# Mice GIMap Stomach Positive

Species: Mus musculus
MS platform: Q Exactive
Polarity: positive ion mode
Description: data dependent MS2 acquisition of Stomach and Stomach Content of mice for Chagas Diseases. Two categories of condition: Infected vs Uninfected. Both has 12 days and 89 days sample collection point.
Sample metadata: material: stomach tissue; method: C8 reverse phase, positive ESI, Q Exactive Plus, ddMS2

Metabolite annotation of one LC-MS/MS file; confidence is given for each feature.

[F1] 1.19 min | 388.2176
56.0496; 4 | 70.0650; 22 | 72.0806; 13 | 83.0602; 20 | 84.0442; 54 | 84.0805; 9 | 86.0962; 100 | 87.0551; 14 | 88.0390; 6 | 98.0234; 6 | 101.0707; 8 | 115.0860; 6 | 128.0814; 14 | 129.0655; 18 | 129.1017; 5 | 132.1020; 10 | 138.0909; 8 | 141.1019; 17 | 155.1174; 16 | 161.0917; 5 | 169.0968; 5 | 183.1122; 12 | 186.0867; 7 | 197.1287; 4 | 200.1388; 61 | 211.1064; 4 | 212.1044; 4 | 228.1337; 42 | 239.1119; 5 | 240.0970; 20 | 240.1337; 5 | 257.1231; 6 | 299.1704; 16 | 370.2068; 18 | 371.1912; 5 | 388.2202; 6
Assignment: Ion C16H30N5O6+, likely [M+H]+ of C16H29N5O6; structure open. Confidence 0.99.
Annotated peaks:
- 388.2202 C16H30N5O6+ (precursor)
- 371.1912 C16H27N4O6+ loss of NH3
- 370.2068 C16H28N5O5+ loss of H2O
- 299.1704 C13H23N4O4+ loss of C3H7NO2
- 257.1231 C10H17N4O4+
- 240.1337 C11H18N3O3+
- 240.0970 C10H14N3O4+
- 228.1337 C10H18N3O3+
- 211.1064 C10H15N2O3+
- 200.1388 C9H18N3O2+
- 197.1287 C10H17N2O2+
- 186.0867 C7H12N3O3+
- 183.1122 C9H15N2O2+
- 169.0968 C8H13N2O2+
- 161.0917 C6H13N2O3+
- 155.1174 C8H15N2O+
- 141.1019 C7H13N2O+
- 138.0909 C8H12NO+
- 132.1020 C6H14NO2+
- 129.1017 C6H13N2O+
- 129.0655 C5H9N2O2+
- 128.0814 C5H10N3O+
- 115.0860 C5H11N2O+
- 101.0707 C4H9N2O+
- 98.0234 C4H4NO2+
- 88.0390 C3H6NO2+
- 87.0551 C3H7N2O+
- 86.0962 C5H12N+
- 84.0805 C5H10N+
- 84.0442 C4H6NO+
- 83.0602 C4H7N2+
- 72.0806 C4H10N+
- 70.0650 C4H8N+
- 56.0496 C3H6N+

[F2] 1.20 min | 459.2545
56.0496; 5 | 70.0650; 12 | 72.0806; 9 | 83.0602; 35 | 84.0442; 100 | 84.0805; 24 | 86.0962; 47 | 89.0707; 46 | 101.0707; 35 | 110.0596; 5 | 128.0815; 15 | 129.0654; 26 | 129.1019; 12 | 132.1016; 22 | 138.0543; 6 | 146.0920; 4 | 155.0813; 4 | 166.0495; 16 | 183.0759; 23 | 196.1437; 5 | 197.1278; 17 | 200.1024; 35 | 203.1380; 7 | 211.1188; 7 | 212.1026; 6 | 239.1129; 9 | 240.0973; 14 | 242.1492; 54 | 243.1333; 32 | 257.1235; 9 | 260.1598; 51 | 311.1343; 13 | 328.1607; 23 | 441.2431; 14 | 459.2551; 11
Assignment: Ion C19H35N6O7+, likely [M+H]+ of C19H34N6O7; structure open. Likely class: Polypeptides. Confidence 0.99.
Annotated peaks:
- 459.2551 C19H35N6O7+ (precursor)
- 441.2431 C19H33N6O6+ loss of H2O
- 328.1607 C13H22N5O5+
- 311.1343 C13H19N4O5+
- 260.1598 C11H22N3O4+
- 257.1235 C10H17N4O4+
- 243.1333 C11H19N2O4+
- 242.1492 C11H20N3O3+
- 240.0973 C10H14N3O4+
- 239.1129 C10H15N4O3+
- 212.1026 C9H14N3O3+
- 211.1188 C9H15N4O2+
- 203.1380 C9H19N2O3+
- 200.1024 C8H14N3O3+
- 197.1278 C10H17N2O2+
- 196.1437 C10H18N3O+
- 183.0759 C8H11N2O3+
- 166.0495 C8H8NO3+
- 155.0813 C7H11N2O2+
- 146.0920 C5H12N3O2+
- 138.0543 C7H8NO2+
- 132.1016 C6H14NO2+
- 129.1019 C6H13N2O+
- 129.0654 C5H9N2O2+
- 128.0815 C5H10N3O+
- 110.0596 C6H8NO+
- 101.0707 C4H9N2O+
- 89.0707 C3H9N2O+
- 86.0962 C5H12N+
- 84.0805 C5H10N+
- 84.0442 C4H6NO+
- 83.0602 C4H7N2+
- 72.0806 C4H10N+
- 70.0650 C4H8N+
- 56.0496 C3H6N+
Structure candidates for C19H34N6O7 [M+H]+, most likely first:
- CC(C)CC(NC(=O)C(CCC(N)=O)NC(=O)C(CCC(N)=O)NC(=O)C(C)N)C(=O)O (in silico) (0.15)
- CCC(C)C(NC(=O)C(CCC(N)=O)NC(=O)C(CCC(N)=O)NC(=O)C(C)N)C(=O)O (in silico) (0.05)
- not listed (0.80)

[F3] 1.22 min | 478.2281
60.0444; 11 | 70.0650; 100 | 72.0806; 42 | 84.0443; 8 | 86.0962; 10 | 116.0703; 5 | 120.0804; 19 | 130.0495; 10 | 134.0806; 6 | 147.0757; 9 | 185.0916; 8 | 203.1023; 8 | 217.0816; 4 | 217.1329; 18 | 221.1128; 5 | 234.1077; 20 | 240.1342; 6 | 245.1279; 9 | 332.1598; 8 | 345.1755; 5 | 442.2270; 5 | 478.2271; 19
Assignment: Ion C22H32N5O7+, likely [M+H]+ of C22H31N5O7; structure open. Likely class: Polypeptides. Confidence 0.98.
Annotated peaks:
- 478.2271 C22H32N5O7+ (precursor)
- 345.1755 C14H25N4O6+
- 332.1598 C17H22N3O4+
- 245.1279 C14H17N2O2+
- 240.1342 C11H18N3O3+
- 234.1077 C8H16N3O5+
- 221.1128 C8H17N2O5+
- 217.1329 C13H17N2O+
- 217.0816 C8H13N2O5+
- 203.1023 C8H15N2O4+
- 185.0916 C8H13N2O3+
- 147.0757 C5H11N2O3+
- 134.0806 C5H12NO3+
- 130.0495 C5H8NO3+
- 120.0804 C8H10N+
- 116.0703 C5H10NO2+
- 86.0962 C5H12N+
- 84.0443 C4H6NO+
- 72.0806 C4H10N+
- 70.0650 C4H8N+
- 60.0444 C2H6NO+
Structure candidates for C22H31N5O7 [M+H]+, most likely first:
- NC(=O)CCC(NC(=O)C(CO)NC(=O)C(Cc1ccccc1)NC(=O)C1CCCN1)C(=O)O (in silico) (0.13)
- not listed (0.87)

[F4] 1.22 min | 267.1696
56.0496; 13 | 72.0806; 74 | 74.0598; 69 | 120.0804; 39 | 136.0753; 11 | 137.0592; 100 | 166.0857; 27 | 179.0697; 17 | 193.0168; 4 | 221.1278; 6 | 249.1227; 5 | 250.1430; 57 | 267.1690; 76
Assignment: The ion is C14H23N2O3+. Likely class: Phenols. Confidence 0.99.
Annotated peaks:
- 267.1690 C14H23N2O3+ (precursor)
- 250.1430 C14H20NO3+ loss of NH3
- 221.1278 C12H17N2O2+ loss of C2H6O
- 179.0697 C10H11O3+ loss of C4H12N2
- 166.0857 C9H12NO2+
- 137.0592 C8H9O2+
- 136.0753 C8H10NO+
- 120.0804 C8H10N+
- 74.0598 C3H8NO+
- 72.0806 C4H10N+
- 56.0496 C3H6N+

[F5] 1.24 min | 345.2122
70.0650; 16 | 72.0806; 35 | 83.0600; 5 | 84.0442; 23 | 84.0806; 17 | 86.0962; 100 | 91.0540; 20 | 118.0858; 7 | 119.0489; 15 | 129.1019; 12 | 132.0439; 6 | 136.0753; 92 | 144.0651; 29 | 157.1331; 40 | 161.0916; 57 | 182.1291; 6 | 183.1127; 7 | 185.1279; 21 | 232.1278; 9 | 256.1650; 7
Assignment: Ion C15H29N4O5+, likely [M+H]+ of C15H28N4O5; structure open. Confidence 0.99.
Annotated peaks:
- 256.1650 C12H22N3O3+ loss of C3H7NO2
- 232.1278 C9H18N3O4+
- 185.1279 C9H17N2O2+
- 183.1127 C9H15N2O2+
- 182.1291 C9H16N3O+
- 161.0916 C6H13N2O3+
- 157.1331 C8H17N2O+
- 144.0651 C6H10NO3+
- 136.0753 C8H10NO+
- 132.0439 C8H6NO+
- 129.1019 C6H13N2O+
- 119.0489 C8H7O+
- 118.0858 C5H12NO2+
- 91.0540 C7H7+
- 86.0962 C5H12N+
- 84.0806 C5H10N+
- 84.0442 C4H6NO+
- 83.0600 C4H7N2+
- 72.0806 C4H10N+
- 70.0650 C4H8N+

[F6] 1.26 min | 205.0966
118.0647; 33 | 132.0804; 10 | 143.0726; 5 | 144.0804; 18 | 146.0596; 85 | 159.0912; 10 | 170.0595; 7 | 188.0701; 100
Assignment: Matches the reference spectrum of Tryptophan. Formula C11H12N2O2, ion [M+H]+, structure NC(Cc1c[nH]c2ccccc12)C(=O)O.
Annotated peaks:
- 188.0701 C11H10NO2+ loss of NH3
- 170.0595 C11H8NO+ loss of H2O + NH3
- 159.0912 C10H11N2+ tryptophan immonium
- 146.0596 C9H8NO+ loss of C2H5NO
- 144.0804 C10H10N+ loss of CH3NO2
- 132.0804 C9H10N+ from *Cc1c[nH]c2ccccc12
- 118.0647 C8H8N+ from *c1c[nH]c2ccccc12

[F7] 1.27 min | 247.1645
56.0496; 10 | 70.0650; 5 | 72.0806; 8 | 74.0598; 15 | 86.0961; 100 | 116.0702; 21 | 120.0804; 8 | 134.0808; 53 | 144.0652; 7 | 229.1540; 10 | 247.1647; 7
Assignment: Ion C11H23N2O4+, likely [M+H]+ of C11H22N2O4; structure open. Likely class: Carboxylic acids and derivatives. Confidence 1.00.
Annotated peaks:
- 247.1647 C11H23N2O4+ (precursor)
- 229.1540 C11H21N2O3+ loss of H2O
- 144.0652 C6H10NO3+
- 134.0808 C5H12NO3+
- 120.0804 C8H10N+
- 116.0702 C5H10NO2+
- 86.0961 C5H12N+
- 74.0598 C3H8NO+
- 72.0806 C4H10N+
- 70.0650 C4H8N+
- 56.0496 C3H6N+

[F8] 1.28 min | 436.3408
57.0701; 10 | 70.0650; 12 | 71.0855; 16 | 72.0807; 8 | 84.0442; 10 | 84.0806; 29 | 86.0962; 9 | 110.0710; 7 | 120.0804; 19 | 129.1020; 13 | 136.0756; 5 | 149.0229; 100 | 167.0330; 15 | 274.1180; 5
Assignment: The ion is C26H46NO4+. Likely class: Benzene and substituted derivatives. Confidence 0.99.
Annotated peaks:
- 167.0330 C8H7O4+
- 149.0229 C8H5O3+
- 71.0855 C5H11+
- 57.0701 C4H9+

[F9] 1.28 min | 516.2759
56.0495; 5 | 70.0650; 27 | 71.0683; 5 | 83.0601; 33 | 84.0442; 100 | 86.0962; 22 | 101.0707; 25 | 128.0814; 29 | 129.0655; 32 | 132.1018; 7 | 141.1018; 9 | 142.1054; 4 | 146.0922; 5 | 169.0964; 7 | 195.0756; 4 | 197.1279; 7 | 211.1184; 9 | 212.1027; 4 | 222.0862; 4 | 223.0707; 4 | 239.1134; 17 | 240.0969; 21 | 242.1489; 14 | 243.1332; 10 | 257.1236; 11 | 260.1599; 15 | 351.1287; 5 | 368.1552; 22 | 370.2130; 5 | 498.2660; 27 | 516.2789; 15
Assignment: Ion C21H38N7O8+, likely [M+H]+ of C21H37N7O8; structure open. Likely class: Polypeptides. Confidence 0.94.
Annotated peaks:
- 516.2789 C21H38N7O8+ (precursor)
- 498.2660 C21H36N7O7+ loss of H2O
- 368.1552 C15H22N5O6+
- 260.1599 C11H22N3O4+
- 257.1236 C10H17N4O4+
- 243.1332 C11H19N2O4+
- 242.1489 C11H20N3O3+
- 240.0969 C10H14N3O4+
- 239.1134 C10H15N4O3+
- 223.0707 C10H11N2O4+
- 222.0862 C10H12N3O3+
- 212.1027 C9H14N3O3+
- 211.1184 C9H15N4O2+
- 197.1279 C10H17N2O2+
- 195.0756 C9H11N2O3+
- 169.0964 C8H13N2O2+
- 146.0922 C5H12N3O2+
- 141.1018 C7H13N2O+
- 132.1018 C6H14NO2+
- 129.0655 C5H9N2O2+
- 128.0814 C5H10N3O+
- 101.0707 C4H9N2O+
- 86.0962 C5H12N+
- 84.0442 C4H6NO+
- 83.0601 C4H7N2+
- 70.0650 C4H8N+
- 56.0495 C3H6N+
Structure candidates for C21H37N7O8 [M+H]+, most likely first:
- CC(C)CC(NC(=O)C(CCC(N)=O)NC(=O)C(CCC(N)=O)NC(=O)C(N)CCC(N)=O)C(=O)O (in silico) (0.07)
- CCC(C)C(NC(=O)C(CCC(N)=O)NC(=O)C(CCC(N)=O)NC(=O)C(N)CCC(N)=O)C(=O)O (in silico) (0.05)
- not listed (0.88)

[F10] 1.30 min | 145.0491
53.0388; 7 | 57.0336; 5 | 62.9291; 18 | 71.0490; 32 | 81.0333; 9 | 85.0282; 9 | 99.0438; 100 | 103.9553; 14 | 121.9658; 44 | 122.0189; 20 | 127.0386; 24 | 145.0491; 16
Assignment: The ion is C6H9O4+. Possibly formed in the source. Confidence 0.99.
Annotated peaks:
- 145.0491 C6H9O4+ (precursor)
- 127.0386 C6H7O3+ loss of H2O
- 99.0438 C5H7O2+ loss of CH2O2
- 85.0282 C4H5O2+ loss of C2H4O2
- 81.0333 C5H5O+ loss of CH2O2 + H2O
- 71.0490 C4H7O+ loss of C2H2O3
- 57.0336 C3H5O+ loss of C3H4O3
- 53.0388 C4H5+ loss of C2H4O4

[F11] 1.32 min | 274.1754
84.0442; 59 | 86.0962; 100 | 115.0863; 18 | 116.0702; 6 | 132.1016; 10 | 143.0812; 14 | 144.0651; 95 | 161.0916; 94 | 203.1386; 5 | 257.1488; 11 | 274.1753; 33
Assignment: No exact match. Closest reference: isoleucyl-lysine, CCC(C)C(N)C(=O)NC(CCCCN)C(=O)O ([M+H]+ 260.1969), shifted by +13.9793 (+O -H2). Formula C12H23N3O4, [M+H]+. The scaffold is a hypothesis.
Annotated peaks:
- 274.1753 C12H24N3O4+ (precursor)
- 257.1488 C12H21N2O4+ loss of NH3
- 161.0916 C6H13N2O3+
- 144.0651 C6H10NO3+
- 143.0812 C6H11N2O2+
- 132.1016 C6H14NO2+
- 115.0863 C5H11N2O+
- 86.0962 C5H12N+
- 84.0442 C4H6NO+

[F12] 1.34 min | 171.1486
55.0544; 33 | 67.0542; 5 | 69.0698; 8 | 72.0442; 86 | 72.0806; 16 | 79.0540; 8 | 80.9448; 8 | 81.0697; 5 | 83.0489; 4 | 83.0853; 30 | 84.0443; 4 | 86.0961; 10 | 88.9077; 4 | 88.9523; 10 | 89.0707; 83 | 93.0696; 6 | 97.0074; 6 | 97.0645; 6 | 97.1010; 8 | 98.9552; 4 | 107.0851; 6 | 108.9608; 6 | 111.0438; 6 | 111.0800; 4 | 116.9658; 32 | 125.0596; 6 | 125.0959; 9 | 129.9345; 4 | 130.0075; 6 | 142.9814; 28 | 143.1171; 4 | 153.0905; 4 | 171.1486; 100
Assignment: Ion C9H19N2O+, likely [M+H]+ of C9H18N2O; structure open. Confidence 0.98.
Annotated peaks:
- 171.1486 C9H19N2O+ (precursor)
- 143.1171 C7H15N2O+ loss of C2H4
- 125.0959 C8H13O+ loss of CH6N2
- 111.0800 C7H11O+ loss of C2H8N2
- 107.0851 C8H11+ loss of CH8N2O
- 97.1010 C7H13+ loss of C2H6N2O
- 97.0645 C6H9O+ loss of C3H10N2
- 93.0696 C7H9+ loss of C2H10N2O
- 89.0707 C3H9N2O+ loss of C6H10
- 86.0961 C5H12N+ loss of C4H7NO
- 84.0443 C4H6NO+ loss of C5H13N
- 83.0853 C6H11+ loss of C3H8N2O
- 83.0489 C5H7O+ loss of C4H12N2
- 81.0697 C6H9+ loss of C3H10N2O
- 79.0540 C6H7+ loss of C3H12N2O
- 72.0806 C4H10N+ loss of C5H9NO
- 72.0442 C3H6NO+ loss of C6H13N
- 69.0698 C5H9+
- 67.0542 C5H7+
- 55.0544 C4H7+
Structure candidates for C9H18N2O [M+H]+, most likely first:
- 3-Cyclohexyl-1,1-dimethylurea, CN(C)C(=O)NC1CCCCC1 (0.24)
- not listed (0.76)

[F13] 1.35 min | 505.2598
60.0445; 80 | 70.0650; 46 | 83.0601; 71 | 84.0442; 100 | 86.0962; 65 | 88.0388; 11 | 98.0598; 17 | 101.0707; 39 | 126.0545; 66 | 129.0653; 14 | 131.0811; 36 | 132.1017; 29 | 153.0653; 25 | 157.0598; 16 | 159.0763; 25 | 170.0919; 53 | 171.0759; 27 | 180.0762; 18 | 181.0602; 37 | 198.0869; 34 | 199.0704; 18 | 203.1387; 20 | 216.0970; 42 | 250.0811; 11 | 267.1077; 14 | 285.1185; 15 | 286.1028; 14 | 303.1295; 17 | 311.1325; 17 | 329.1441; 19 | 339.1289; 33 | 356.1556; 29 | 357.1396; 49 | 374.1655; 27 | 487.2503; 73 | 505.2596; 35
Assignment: Ion C20H37N6O9+, likely [M+H]+ of C20H36N6O9; structure open. Confidence 0.98.
Annotated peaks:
- 505.2596 C20H37N6O9+ (precursor)
- 487.2503 C20H35N6O8+ loss of H2O
- 374.1655 C14H24N5O7+
- 357.1396 C14H21N4O7+
- 356.1556 C14H22N5O6+
- 339.1289 C16H21NO7+•
- 329.1441 C13H21N4O6+
- 311.1325 C12H23O9+
- 303.1295 C11H19N4O6+
- 286.1028 C11H16N3O6+
- 285.1185 C11H17N4O5+
- 250.0811 C11H12N3O4+
- 216.0970 C8H14N3O4+
- 203.1387 C9H19N2O3+
- 199.0704 C8H11N2O4+
- 198.0869 C8H12N3O3+
- 181.0602 C8H9N2O3+
- 180.0762 C8H10N3O2+
- 171.0759 C7H11N2O3+
- 170.0919 C7H12N3O2+
- 159.0763 C6H11N2O3+
- 157.0598 C6H9N2O3+
- 153.0653 C7H9N2O2+
- 132.1017 C6H14NO2+
- 131.0811 C5H11N2O2+
- 129.0653 C5H9N2O2+
- 126.0545 C6H8NO2+
- 101.0707 C4H9N2O+
- 98.0598 C5H8NO+
- 88.0388 C3H6NO2+
- 86.0962 C5H12N+
- 84.0442 C4H6NO+
- 83.0601 C4H7N2+
- 70.0650 C4H8N+
- 60.0445 C2H6NO+
Structure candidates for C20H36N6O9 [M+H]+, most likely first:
- CC(C)CC(NC(=O)C(C)NC(=O)C(CO)NC(=O)C(CO)NC(=O)C(N)CCC(N)=O)C(=O)O (in silico) (0.15)
- not listed (0.85)

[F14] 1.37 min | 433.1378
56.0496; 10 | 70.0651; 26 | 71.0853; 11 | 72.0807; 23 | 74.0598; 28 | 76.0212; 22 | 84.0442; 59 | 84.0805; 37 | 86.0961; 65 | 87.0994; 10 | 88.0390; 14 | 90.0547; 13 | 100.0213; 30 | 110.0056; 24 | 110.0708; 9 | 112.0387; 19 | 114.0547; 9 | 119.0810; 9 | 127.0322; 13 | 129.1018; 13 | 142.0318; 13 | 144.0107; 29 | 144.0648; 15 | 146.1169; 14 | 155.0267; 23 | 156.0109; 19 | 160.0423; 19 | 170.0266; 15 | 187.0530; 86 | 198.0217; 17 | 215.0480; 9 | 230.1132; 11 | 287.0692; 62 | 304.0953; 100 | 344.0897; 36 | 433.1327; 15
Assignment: Ion C16H25N4O8S+, likely [M+H]+ of C16H24N4O8S; structure open. Likely class: Carboxylic acids and derivatives. Confidence 0.94.
Annotated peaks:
- 433.1327 C16H25N4O8S+ (precursor)
- 344.0897 C13H18N3O6S+ loss of C3H7NO2
- 304.0953 C11H18N3O5S+
- 287.0692 C11H15N2O5S+
- 230.1132 C9H16N3O4+
- 198.0217 C8H8NO3S+
- 170.0266 C7H8NO2S+
- 160.0423 C6H10NO2S+
- 156.0109 C6H6NO2S+
- 155.0267 C6H7N2OS+
- 146.1169 C7H16NO2+
- 144.0648 C6H10NO3+
- 144.0107 C5H6NO2S+
- 142.0318 C6H8NOS+
- 129.1018 C6H13N2O+
- 127.0322 C5H7N2S+
- 119.0810 C4H11N2O2+
- 114.0547 C5H8NO2+
- 112.0387 C5H6NO2+
- 110.0708 C5H8N3+
- 110.0056 C5H4NS+
- 100.0213 C4H6NS+
- 90.0547 C3H8NO2+
- 88.0390 C3H6NO2+
- 86.0961 C5H12N+
- 84.0805 C5H10N+
- 84.0442 C4H6NO+
- 76.0212 C2H6NS+
- 74.0598 C3H8NO+
- 72.0807 C4H10N+
- 71.0853 C5H11+
- 70.0651 C4H8N+
- 56.0496 C3H6N+

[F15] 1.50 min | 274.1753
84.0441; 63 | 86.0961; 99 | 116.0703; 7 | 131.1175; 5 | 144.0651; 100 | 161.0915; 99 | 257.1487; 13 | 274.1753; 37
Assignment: Ion C12H24N3O4+, likely [M+H]+ of C12H23N3O4; structure open. Likely class: Carboxylic acids and derivatives. Confidence 1.00.
Annotated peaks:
- 274.1753 C12H24N3O4+ (precursor)
- 257.1487 C12H21N2O4+ loss of NH3
- 161.0915 C6H13N2O3+
- 144.0651 C6H10NO3+
- 131.1175 C6H15N2O+
- 116.0703 C5H10NO2+
- 86.0961 C5H12N+
- 84.0441 C4H6NO+
Structure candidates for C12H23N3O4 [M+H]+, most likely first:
- COC(=O)C(CCC(N)=O)NC(=O)C(N)CC(C)C (in silico) (0.13)
- CCC(C)C(N)C(=O)NC(CCC(N)=O)C(=O)OC (in silico) (0.05)
- not listed (0.82)

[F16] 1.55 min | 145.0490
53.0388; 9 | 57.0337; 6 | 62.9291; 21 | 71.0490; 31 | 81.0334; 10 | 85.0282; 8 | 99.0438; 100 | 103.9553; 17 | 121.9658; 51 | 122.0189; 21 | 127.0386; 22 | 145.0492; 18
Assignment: The ion is C6H9O4+. Possibly formed in the source. Confidence 0.99.
Annotated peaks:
- 145.0492 C6H9O4+ (precursor)
- 127.0386 C6H7O3+ loss of H2O
- 99.0438 C5H7O2+ loss of CH2O2
- 85.0282 C4H5O2+ loss of C2H4O2
- 81.0334 C5H5O+ loss of CH2O2 + H2O
- 71.0490 C4H7O+ loss of C2H2O3
- 57.0337 C3H5O+ loss of C3H4O3
- 53.0388 C4H5+ loss of C2H4O4

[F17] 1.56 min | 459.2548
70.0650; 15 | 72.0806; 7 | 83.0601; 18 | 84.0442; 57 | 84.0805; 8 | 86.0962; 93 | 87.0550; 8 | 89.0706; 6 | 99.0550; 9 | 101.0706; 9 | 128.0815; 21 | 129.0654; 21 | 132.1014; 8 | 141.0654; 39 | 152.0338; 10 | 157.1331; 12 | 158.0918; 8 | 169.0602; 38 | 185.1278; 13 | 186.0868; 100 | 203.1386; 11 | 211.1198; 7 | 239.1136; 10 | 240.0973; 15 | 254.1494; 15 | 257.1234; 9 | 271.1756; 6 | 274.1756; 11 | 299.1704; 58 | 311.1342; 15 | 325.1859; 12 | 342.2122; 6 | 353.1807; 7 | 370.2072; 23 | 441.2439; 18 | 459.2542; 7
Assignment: Ion C19H35N6O7+, likely [M+H]+ of C19H34N6O7; structure open. Likely class: Polypeptides. Confidence 0.97.
Annotated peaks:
- 459.2542 C19H35N6O7+ (precursor)
- 441.2439 C19H33N6O6+ loss of H2O
- 370.2072 C16H28N5O5+ loss of C3H7NO2
- 353.1807 C16H25N4O5+
- 342.2122 C15H28N5O4+
- 325.1859 C15H25N4O4+
- 311.1342 C13H19N4O5+
- 299.1704 C13H23N4O4+
- 274.1756 C12H24N3O4+
- 271.1756 C12H23N4O3+
- 257.1234 C10H17N4O4+
- 254.1494 C12H20N3O3+
- 240.0973 C10H14N3O4+
- 239.1136 C10H15N4O3+
- 203.1386 C9H19N2O3+
- 186.0868 C7H12N3O3+
- 185.1278 C9H17N2O2+
- 169.0602 C7H9N2O3+
- 158.0918 C6H12N3O2+
- 157.1331 C8H17N2O+
- 152.0338 C7H6NO3+
- 141.0654 C6H9N2O2+
- 132.1014 C6H14NO2+
- 129.0654 C5H9N2O2+
- 128.0815 C5H10N3O+
- 101.0706 C4H9N2O+
- 99.0550 C4H7N2O+
- 89.0706 C3H9N2O+
- 87.0550 C3H7N2O+
- 86.0962 C5H12N+
- 84.0805 C5H10N+
- 84.0442 C4H6NO+
- 83.0601 C4H7N2+
- 72.0806 C4H10N+
- 70.0650 C4H8N+
Structure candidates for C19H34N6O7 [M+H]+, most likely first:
- CC(C)CC(NC(=O)C(CC(N)=O)NC(=O)C(C)N)C(=O)NC(C)C(=O)NC(C)C(=O)O (in silico) (0.16)
- not listed (0.84)

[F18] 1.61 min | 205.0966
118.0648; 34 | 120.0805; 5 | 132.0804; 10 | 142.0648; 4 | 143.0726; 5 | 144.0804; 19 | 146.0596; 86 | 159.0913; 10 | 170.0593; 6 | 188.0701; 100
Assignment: Neutral formula C11H12N2O2 ([M+H]+); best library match Tryptophan, SMILES NC(Cc1c[nH]c2ccccc12)C(=O)O.
Annotated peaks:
- 188.0701 C11H10NO2+ loss of NH3
- 170.0593 C11H8NO+ loss of H2O + NH3
- 159.0913 C10H11N2+ tryptophan immonium
- 146.0596 C9H8NO+ loss of C2H5NO
- 144.0804 C10H10N+ loss of CH3NO2
- 142.0648 C10H8N+ loss of CH5NO2
- 132.0804 C9H10N+ from *Cc1c[nH]c2ccccc12
- 118.0648 C8H8N+ from *c1c[nH]c2ccccc12
